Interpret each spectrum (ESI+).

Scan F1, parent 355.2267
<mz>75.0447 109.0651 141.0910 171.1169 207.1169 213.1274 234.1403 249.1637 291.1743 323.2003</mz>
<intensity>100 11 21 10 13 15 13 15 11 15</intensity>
<label>"C3H7O2+" "C7H9O+" "C8H13O2+" "C13H15+" "C16H15+" "C15H17O+" "C18H18+•" "C19H21+" "C21H23O+ loss of C2H8O2" "C22H27O2+ loss of CH4O"</label>
ID: Composition C23H31O3+; not identified further. (p = 0.97). Observed at 628 s.

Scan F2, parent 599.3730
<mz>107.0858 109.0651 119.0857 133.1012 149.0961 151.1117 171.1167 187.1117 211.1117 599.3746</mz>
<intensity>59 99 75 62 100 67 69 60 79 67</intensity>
<label>"C8H11+" "C7H9O+" "C9H11+" "" "" "C10H15O+" "C13H15+" "C13H15O+" "C15H15O+" "C39H51O5+ (precursor)"</label>
ID: Precursor ion composition C39H51O5+; no structure assigned. Observed at 629 s.

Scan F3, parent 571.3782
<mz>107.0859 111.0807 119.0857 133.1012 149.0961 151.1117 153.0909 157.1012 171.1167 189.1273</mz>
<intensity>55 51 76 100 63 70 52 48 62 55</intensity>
<label>"C8H11+" "C7H11O+" "C9H11+" "" "" "C10H15O+" "C9H13O2+" "C12H13+" "C13H15+" "C13H17O+"</label>
ID: Composition C38H51O4+; not identified further. (p = 0.97). Observed at 629 s.

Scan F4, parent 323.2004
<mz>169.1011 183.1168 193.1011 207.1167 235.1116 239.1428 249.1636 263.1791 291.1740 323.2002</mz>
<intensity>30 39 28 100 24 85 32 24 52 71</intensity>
<label>"C13H13+" "C14H15+" "C15H13+" "C16H15+" "C17H15O+ loss of C5H12O" "C17H19O+ loss of C5H8O" "C19H21+ loss of C3H6O2" "C20H23+ loss of C2H4O2" "C21H23O+ loss of CH4O" "C22H27O2+ (precursor)"</label>
ID: Composition C22H27O2+; not identified further. (p = 0.99). Observed at 629 s.

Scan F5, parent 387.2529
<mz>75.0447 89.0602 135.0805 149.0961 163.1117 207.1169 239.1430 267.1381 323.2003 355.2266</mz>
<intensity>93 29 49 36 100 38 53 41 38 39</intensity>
<label>"C3H7O2+" "" "" "" "C11H15O+" "C16H15+" "C17H19O+" "" "C22H27O2+ loss of C2H8O2" "C23H31O3+ loss of CH4O"</label>
ID: Composition C24H35O4+; not identified further. (p = 0.98). Observed at 639 s.

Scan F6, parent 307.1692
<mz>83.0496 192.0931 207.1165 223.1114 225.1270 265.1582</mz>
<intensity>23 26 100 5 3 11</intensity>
<label>"C5H7O+" "C15H12+•" "C16H15+" "C16H15O+ loss of C5H8O" "" "C19H21O+ loss of C2H2O"</label>
ID: Formula only (level 4): ion C21H23O2+; adduct uncertain. Observed at 640 s.

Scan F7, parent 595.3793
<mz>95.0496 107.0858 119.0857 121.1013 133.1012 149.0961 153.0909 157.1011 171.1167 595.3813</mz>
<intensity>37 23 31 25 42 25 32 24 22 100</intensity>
<label>"C6H7O+" "C8H11+" "C9H11+" "" "" "" "C9H13O2+" "C12H13+" "C13H15+" "C40H51O4+ (precursor)"</label>
ID: Ion formula probably C40H51O4+. (p = 0.88). Observed at 641 s.

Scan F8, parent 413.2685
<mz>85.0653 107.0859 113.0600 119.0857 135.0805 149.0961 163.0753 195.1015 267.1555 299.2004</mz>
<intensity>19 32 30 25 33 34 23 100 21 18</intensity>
<label>"C5H9O+" "C8H11+" "C6H9O2+" "C9H11+" "" "" "C10H11O2+" "C11H15O3+" "" "C20H27O2+"</label>
ID: Composition C26H37O4+; not identified further. (p = 0.94). Observed at 645 s.

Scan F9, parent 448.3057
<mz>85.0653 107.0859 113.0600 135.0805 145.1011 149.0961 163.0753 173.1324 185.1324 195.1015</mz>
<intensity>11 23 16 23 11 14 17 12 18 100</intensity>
<label>"C5H9O+" "C8H11+" "C6H9O2+" "" "" "" "C10H11O2+" "C13H17+" "C14H17+" "C11H15O3+"</label>
ID: Composition C26H42NO5+; not identified further. (p = 1.00). Observed at 645 s.

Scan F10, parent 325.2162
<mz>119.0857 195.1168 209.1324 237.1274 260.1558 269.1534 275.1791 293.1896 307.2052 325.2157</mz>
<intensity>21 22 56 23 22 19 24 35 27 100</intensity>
<label>"C9H11+" "C15H15+" "C16H17+" "C17H17O+ loss of C5H12O" "C20H20+•" "C18H21O2+ loss of C4H8" "C21H23+ loss of CH6O2" "C21H25O+ loss of CH4O" "C22H27O+ loss of H2O" "C22H29O2+ (precursor)"</label>
ID: Composition C22H29O2+; not identified further. (p = 1.00). Observed at 647 s.

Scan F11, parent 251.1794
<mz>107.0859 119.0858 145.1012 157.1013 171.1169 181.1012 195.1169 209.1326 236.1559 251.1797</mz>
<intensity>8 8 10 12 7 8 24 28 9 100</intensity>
<label>"C8H11+" "C9H11+" "" "C12H13+ loss of C7H10" "C13H15+ loss of C6H8" "C14H13+ loss of C5H10" "C15H15+ loss of C4H8" "C16H17+ loss of C3H6" "C18H20+•" "C19H23+ (precursor)"</label>
ID: Composition C19H23+; not identified further. (p = 0.99). Observed at 648 s.

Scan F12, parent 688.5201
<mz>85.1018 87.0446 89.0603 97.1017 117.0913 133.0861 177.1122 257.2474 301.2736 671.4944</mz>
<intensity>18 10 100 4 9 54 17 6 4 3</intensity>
<label>"C6H13+" "C4H7O2+" "C4H9O2+" "C7H13+" "C6H13O2+" "" "C8H17O4+" "C16H33O2+" "C18H37O3+" "C34H71O12+ loss of NH3"</label>
ID: Level 3: related to the [M+NH4]+ ion of Polidocanol, CCCCCCCCCCCCOCCOCCOCCOCCOCCOCCOCCOCCOCCO, with +C4H8O2 (+88.0524 Da). (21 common, 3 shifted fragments) That gives C34H70O12 ([M+NH4]+). The formula is firmer than the structure. Observed at 648 s.

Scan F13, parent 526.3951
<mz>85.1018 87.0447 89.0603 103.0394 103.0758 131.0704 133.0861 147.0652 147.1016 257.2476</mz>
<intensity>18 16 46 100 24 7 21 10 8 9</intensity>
<label>"C6H13+" "C4H7O2+" "C4H9O2+" "C4H7O3+" "C5H11O2+" "C6H11O3+" "" "C6H11O4+" "C7H15O3+" "C16H33O2+"</label>
ID: C26H56NO9+; most likely C26H52O9 as [M+NH4]+. No structure assigned. (p = 0.94). Observed at 649 s.
Structure candidates for C26H52O9 [M+NH4]+, most likely first: CCCCCCCCCCCCOCCOCCOCCOCCOCCOCCOCC(=O)O, p=0.18 | none of these, p=0.82

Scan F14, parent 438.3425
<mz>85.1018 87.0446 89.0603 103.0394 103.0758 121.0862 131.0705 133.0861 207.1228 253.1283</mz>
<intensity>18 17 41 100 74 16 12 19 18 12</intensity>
<label>"C6H13+" "C4H7O2+" "C4H9O2+" "C4H7O3+" "C5H11O2+" "" "C6H11O3+" "" "C9H19O5+" "C10H21O7+"</label>
ID: C22H48NO7+; most likely C22H44O7 as [M+NH4]+. No structure assigned. (p = 0.99). Observed at 650 s.
Structure candidates for C22H44O7 [M+NH4]+, most likely first: 3,6,9,12,15-Pentaoxaheptacosanoicacid, CCCCCCCCCCCCOCCOCCOCCOCCOCC(=O)O, p=0.49 | none of these, p=0.51

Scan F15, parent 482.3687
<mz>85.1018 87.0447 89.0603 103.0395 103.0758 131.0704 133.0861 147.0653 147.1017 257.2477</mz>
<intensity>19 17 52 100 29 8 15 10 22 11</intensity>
<label>"C6H13+" "C4H7O2+" "C4H9O2+" "C4H7O3+" "C5H11O2+" "C6H11O3+" "" "C6H11O4+" "C7H15O3+" "C16H33O2+"</label>
ID: C24H52NO8+; most likely C24H48O8 as [M+NH4]+. No structure assigned. Likely class: Carboxylic acids and derivatives. (p = 0.98). Observed at 651 s.
Structure candidates for C24H48O8 [M+NH4]+, most likely first: 3,6,9,12,15,18-Hexaoxatriacontanoic acid, CCCCCCCCCCCCOCCOCCOCCOCCOCCOCC(=O)O, p=0.51 | none of these, p=0.49

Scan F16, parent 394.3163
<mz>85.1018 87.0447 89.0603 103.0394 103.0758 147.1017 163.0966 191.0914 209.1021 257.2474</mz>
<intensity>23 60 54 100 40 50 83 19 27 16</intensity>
<label>"C6H13+" "C4H7O2+" "C4H9O2+" "C4H7O3+" "C5H11O2+" "C7H15O3+" "C7H15O4+" "C8H15O5+" "C8H17O6+" "C16H33O2+"</label>
ID: C20H44NO6+; most likely C20H40O6 as [M+NH4]+. No structure assigned. (p = 0.94). Observed at 651 s.
Structure candidates for C20H40O6 [M+NH4]+, most likely first: CCCCCCCCCCCCOC(=O)COCCOCCOCCO (in silico), p=0.10 | 2-[2-[2-(2-dodecoxyethoxy)ethoxy]ethoxy]acetic acid, CCCCCCCCCCCCOCCOCCOCCOCC(=O)O, p=0.04 | none of these, p=0.86

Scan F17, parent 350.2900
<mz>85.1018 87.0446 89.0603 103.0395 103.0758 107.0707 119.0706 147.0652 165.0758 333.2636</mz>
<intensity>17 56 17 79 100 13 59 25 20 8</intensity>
<label>"C6H13+" "C4H7O2+" "" "C4H7O3+" "C5H11O2+" "C4H11O3+" "C5H11O3+" "C6H11O4+" "C6H13O5+" "C18H37O5+ loss of NH3"</label>
ID: C18H40NO5+; most likely C18H36O5 as [M+NH4]+. No structure assigned. (p = 0.97). Observed at 651 s.

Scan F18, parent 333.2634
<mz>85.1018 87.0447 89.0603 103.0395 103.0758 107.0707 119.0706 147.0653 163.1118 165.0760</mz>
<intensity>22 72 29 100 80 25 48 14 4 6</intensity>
<label>"C6H13+" "C4H7O2+" "" "C4H7O3+" "C5H11O2+" "C4H11O3+" "C5H11O3+" "C6H11O4+" "C11H15O+" "C6H13O5+"</label>
ID: C18H37O5+; most likely C18H36O5 as [M+H]+. No structure assigned. (p = 0.97). Observed at 652 s.

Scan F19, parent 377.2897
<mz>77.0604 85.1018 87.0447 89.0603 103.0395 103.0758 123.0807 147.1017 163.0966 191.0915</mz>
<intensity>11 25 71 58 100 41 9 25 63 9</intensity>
<label>"C3H9O2+" "C6H13+" "C4H7O2+" "C4H9O2+" "C4H7O3+" "C5H11O2+" "" "C7H15O3+" "C7H15O4+" "C8H15O5+"</label>
ID: C20H41O6+; most likely C20H40O6 as [M+H]+. No structure assigned. (p = 0.99). Observed at 652 s.
Structure candidates for C20H40O6 [M+H]+, most likely first: 2-[2-[2-(2-dodecoxyethoxy)ethoxy]ethoxy]acetic acid, CCCCCCCCCCCCOCCOCCOCCOCC(=O)O, p=0.23 | none of these, p=0.77

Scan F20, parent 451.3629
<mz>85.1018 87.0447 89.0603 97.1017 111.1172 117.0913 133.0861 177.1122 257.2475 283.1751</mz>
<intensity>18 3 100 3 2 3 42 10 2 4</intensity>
<label>"C6H13+" "" "" "" "" "" "" "" "" "C12H27O7+"</label>
ID: Composition C24H51O7+; not identified further. (p = 1.00). Observed at 654 s.

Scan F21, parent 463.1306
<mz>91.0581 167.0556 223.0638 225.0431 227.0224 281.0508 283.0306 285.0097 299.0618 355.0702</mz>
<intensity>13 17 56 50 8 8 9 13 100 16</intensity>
<label>"C4H11S+" "" "" "" "" "" "" "" "C16H13NO3S+•" "C19H10F3N2O2+"</label>
ID: Composition C23H22F3N2O3S+; not identified further. (p = 0.97). Observed at 655 s.

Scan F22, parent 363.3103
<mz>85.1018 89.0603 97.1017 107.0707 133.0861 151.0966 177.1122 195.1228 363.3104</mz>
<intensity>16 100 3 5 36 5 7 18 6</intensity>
<label>"C6H13+" "" "" "C4H11O3+" "" "C6H15O4+" "" "C8H19O5+" "C20H43O5+ (precursor)"</label>
ID: Composition C20H43O5+; not identified further. Likely class: Organooxygen compounds. (p = 1.00). Observed at 655 s.

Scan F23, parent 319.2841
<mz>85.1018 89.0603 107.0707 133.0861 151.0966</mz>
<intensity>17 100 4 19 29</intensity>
<label>"C6H13+" "" "C4H11O3+" "" "C6H15O4+"</label>
ID: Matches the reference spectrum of Triethylene Glycol Monododecyl Ether. Formula C18H38O4, ion [M+H]+, structure CCCCCCCCCCCCOCCOCCOCCO. The spectrum does not place double bonds or branches. Observed at 655 s.

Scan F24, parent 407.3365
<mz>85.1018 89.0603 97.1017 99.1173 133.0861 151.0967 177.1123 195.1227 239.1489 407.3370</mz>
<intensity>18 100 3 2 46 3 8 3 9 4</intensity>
<label>"C6H13+" "" "C7H13+" "C7H15+" "" "C6H15O4+" "" "C8H19O5+" "C10H23O6+" "C22H47O6+ (precursor)"</label>
ID: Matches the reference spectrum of Laureth-5. Formula C22H46O6, ion [M+H]+, structure O(CCO)CCOCCOCCOCCOCCCCCCCCCCCC. The spectrum does not place double bonds or branches. Observed at 655 s.

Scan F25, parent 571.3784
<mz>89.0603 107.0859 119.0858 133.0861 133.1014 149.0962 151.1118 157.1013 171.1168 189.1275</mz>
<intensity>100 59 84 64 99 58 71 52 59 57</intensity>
<label>"" "C8H11+" "C9H11+" "" "" "" "C10H15O+" "C12H13+" "C13H15+" "C13H17O+"</label>
ID: Composition C38H51O4+; not identified further. Likely class: Prenol lipids. (p = 0.97). Observed at 658 s.

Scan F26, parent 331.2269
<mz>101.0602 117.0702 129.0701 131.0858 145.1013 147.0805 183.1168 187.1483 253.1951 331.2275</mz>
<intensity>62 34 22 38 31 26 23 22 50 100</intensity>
<label>"" "C9H9+" "C10H9+" "C10H11+" "" "" "C14H15+" "C14H19+" "C19H25+ loss of C2H6O3" "C21H31O3+ (precursor)"</label>
ID: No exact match. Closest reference: [12-hydroxy-6-(hydroxymethyl)-10-methyl-2-(4-methylpent-3-enyl)dodeca-2,6,10-trienyl] acetate, CC(=O)OCC(=CCCC(=CCCC(C)=CCO)CO)CCC=C(C)C ([M+H-H2O]+ 347.2581), shifted by -16.0313 (-CH4). (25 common, 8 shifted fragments) Ion formula C21H31O3+. The link is tentative. Observed at 660 s.

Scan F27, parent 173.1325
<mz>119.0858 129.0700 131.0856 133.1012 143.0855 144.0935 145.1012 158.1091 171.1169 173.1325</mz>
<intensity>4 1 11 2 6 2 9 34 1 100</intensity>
<label>"C9H11+ loss of C4H6" "" "C10H11+ loss of C3H6" "" "C11H11+ loss of C2H6" "" "" "C12H14+•" "" "C13H17+ (precursor)"</label>
ID: Composition C13H17+; not identified further. Possibly formed in the source. (p = 1.00). Observed at 660 s.

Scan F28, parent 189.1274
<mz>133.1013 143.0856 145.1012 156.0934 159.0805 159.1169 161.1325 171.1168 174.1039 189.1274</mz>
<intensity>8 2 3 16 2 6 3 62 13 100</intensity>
<label>"" "" "" "C12H12+•" "" "C12H15+ loss of CH2O" "C12H17+ loss of CO" "C13H15+ loss of H2O" "C12H14O+•" "C13H17O+ (precursor)"</label>
ID: Composition C13H17O+; not identified further. (p = 1.00) Co-elutes with F25, which gives this ion as a fragment: possibly formed in the source. Observed at 661 s.

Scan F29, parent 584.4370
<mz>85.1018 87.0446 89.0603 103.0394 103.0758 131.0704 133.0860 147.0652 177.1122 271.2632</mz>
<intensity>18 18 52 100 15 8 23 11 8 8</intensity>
<label>"C6H13+" "C4H7O2+" "C4H9O2+" "C4H7O3+" "C5H11O2+" "C6H11O3+" "" "C6H11O4+" "C8H17O4+" "C17H35O2+"</label>
ID: C29H62NO10+; most likely C29H58O10 as [M+NH4]+. No structure assigned. Likely class: Carboxylic acids and derivatives. (p = 0.96). Observed at 661 s.
Structure candidates for C29H58O10 [M+NH4]+, most likely first: CCCCCCCCCCCCCOCCOCCOCCOCCOCCOCCOCCOCC(=O)O, p=0.50 | none of these, p=0.50

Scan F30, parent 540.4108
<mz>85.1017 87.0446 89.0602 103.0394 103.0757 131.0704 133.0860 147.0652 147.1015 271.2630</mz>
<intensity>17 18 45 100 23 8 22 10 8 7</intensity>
<label>"C6H13+" "C4H7O2+" "C4H9O2+" "C4H7O3+" "C5H11O2+" "C6H11O3+" "" "C6H11O4+" "C7H15O3+" "C17H35O2+"</label>
ID: C27H58NO9+; most likely C27H54O9 as [M+NH4]+. No structure assigned. (p = 0.93). Observed at 661 s.
Structure candidates for C27H54O9 [M+NH4]+, most likely first: CCCCCCCCCCCCCOCCOCCOCCOCCOCCOCCOCC(=O)O, p=0.13 | none of these, p=0.87

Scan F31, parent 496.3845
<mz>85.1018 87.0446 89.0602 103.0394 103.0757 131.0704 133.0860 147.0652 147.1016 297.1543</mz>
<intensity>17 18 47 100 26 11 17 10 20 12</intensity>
<label>"C6H13+" "C4H7O2+" "C4H9O2+" "C4H7O3+" "C5H11O2+" "C6H11O3+" "" "C6H11O4+" "C7H15O3+" "C12H25O8+"</label>
ID: C25H54NO8+; most likely C25H50O8 as [M+NH4]+. No structure assigned. (p = 0.99). Observed at 661 s.
Structure candidates for C25H50O8 [M+NH4]+, most likely first: CCCCCCCCCCCCCOCCOCCOCCOCCOCCOCC(=O)O, p=0.28 | none of these, p=0.72

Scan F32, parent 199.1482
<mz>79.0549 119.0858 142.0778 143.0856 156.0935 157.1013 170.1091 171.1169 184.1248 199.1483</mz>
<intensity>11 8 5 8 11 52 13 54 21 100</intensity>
<label>"C6H7+" "C9H11+ loss of C6H8" "" "C11H11+ loss of C4H8" "C12H12+•" "C12H13+ loss of C3H6" "C13H14+•" "C13H15+ loss of C2H4" "C14H16+•" "C15H19+ (precursor)"</label>
ID: Composition C15H19+; not identified further. (p = 1.00). Observed at 662 s.

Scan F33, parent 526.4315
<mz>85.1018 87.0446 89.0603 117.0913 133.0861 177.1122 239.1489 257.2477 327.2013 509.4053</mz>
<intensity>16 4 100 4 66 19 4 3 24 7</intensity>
<label>"C6H13+" "C4H7O2+" "" "" "" "" "" "" "C14H31O8+" "C27H57O8+ loss of NH3"</label>
ID: C27H60NO8+; most likely C27H56O8 as [M+NH4]+. No structure assigned. Likely class: Organooxygen compounds. (p = 0.97). Observed at 662 s.
Structure candidates for C27H56O8 [M+NH4]+, most likely first: CCCCCCCCCCCCCOCCOCCOCCOCCOCCOCCOCCO, p=0.19 | CCCCCCCCCCCC(C)OCCOCCOCCOCCOCCOCCOCCO (in silico), p=0.10 | none of these, p=0.71

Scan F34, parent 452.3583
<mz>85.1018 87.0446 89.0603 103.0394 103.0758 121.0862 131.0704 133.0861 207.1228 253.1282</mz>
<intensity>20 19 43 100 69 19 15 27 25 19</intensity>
<label>"C6H13+" "C4H7O2+" "C4H9O2+" "C4H7O3+" "C5H11O2+" "" "C6H11O3+" "" "C9H19O5+" "C10H21O7+"</label>
ID: C23H50NO7+; most likely C23H46O7 as [M+NH4]+. No structure assigned. (p = 0.92). Observed at 663 s.

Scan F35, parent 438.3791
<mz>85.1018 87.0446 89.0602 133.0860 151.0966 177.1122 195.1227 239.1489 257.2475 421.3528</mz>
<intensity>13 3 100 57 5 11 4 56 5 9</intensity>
<label>"C6H13+" "" "" "" "C6H15O4+" "" "C8H19O5+" "C10H23O6+" "" "C23H49O6+ loss of NH3"</label>
ID: C23H52NO6+; most likely C23H48O6 as [M+NH4]+. No structure assigned. Likely class: Organooxygen compounds. (p = 0.98). Observed at 663 s.
Structure candidates for C23H48O6 [M+NH4]+, most likely first: 2-[2-[2-[2-(2-tridecoxyethoxy)ethoxy]ethoxy]ethoxy]ethanol, CCCCCCCCCCCCCOCCOCCOCCOCCOCCO, p=0.30 | none of these, p=0.70

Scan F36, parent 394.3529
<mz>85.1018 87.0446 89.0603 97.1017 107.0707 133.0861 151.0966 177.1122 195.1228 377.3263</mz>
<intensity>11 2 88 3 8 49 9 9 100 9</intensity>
<label>"C6H13+" "" "" "" "C4H11O3+" "" "C6H15O4+" "" "C8H19O5+" "C21H45O5+ loss of NH3"</label>
ID: C21H48NO5+; most likely C21H44O5 as [M+NH4]+. No structure assigned. Likely class: Organooxygen compounds. (p = 0.97). Observed at 664 s.
Structure candidates for C21H44O5 [M+NH4]+, most likely first: 2-[2-[2-(2-tridecoxyethoxy)ethoxy]ethoxy]ethanol, CCCCCCCCCCCCCOCCOCCOCCOCCO, p=0.13 | 2-[2-[2-(2-tridecan-7-yloxyethoxy)ethoxy]ethoxy]ethanol, CCCCCCC(CCCCCC)OCCOCCOCCOCCO, p=0.06 | CCCCCCCCCCCC(C)OCCOCCOCCOCCO (in silico), p=0.04 | none of these, p=0.77

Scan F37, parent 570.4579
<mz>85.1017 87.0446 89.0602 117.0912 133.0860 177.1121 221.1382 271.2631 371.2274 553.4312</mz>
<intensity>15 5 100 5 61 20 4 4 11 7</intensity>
<label>"C6H13+" "C4H7O2+" "C4H9O2+" "C6H13O2+" "" "C8H17O4+" "C10H21O5+" "C17H35O2+" "C16H35O9+" "C29H61O9+ loss of NH3"</label>
ID: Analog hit: Polidocanol | CCCCCCCCCCCCOCCOCCOCCOCCOCCOCCOCCOCCOCCO | [M+NH4]+ | delta -30.0106 | -CH2O. 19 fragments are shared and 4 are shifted. Formula C29H60O9, [M+NH4]+. Treat the relationship as a lead only. Observed at 664 s.

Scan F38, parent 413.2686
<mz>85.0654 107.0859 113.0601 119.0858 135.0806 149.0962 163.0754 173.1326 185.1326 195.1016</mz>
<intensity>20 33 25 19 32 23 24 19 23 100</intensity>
<label>"C5H9O+" "C8H11+" "C6H9O2+" "C9H11+" "" "" "C10H11O2+" "C13H17+" "C14H17+" "C11H15O3+"</label>
ID: Composition C26H37O4+; not identified further. (p = 0.94). Observed at 665 s.

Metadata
Organism listed for the study: Bacillariophyta
Acquired on: Q Exactive
Study design: The design appears to include several culture groups (coded 1, 2 and C) with blanks and a pooled QC.
Preparation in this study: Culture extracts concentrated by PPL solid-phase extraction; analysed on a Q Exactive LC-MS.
Extract: PPL solid-phase extraction
Study: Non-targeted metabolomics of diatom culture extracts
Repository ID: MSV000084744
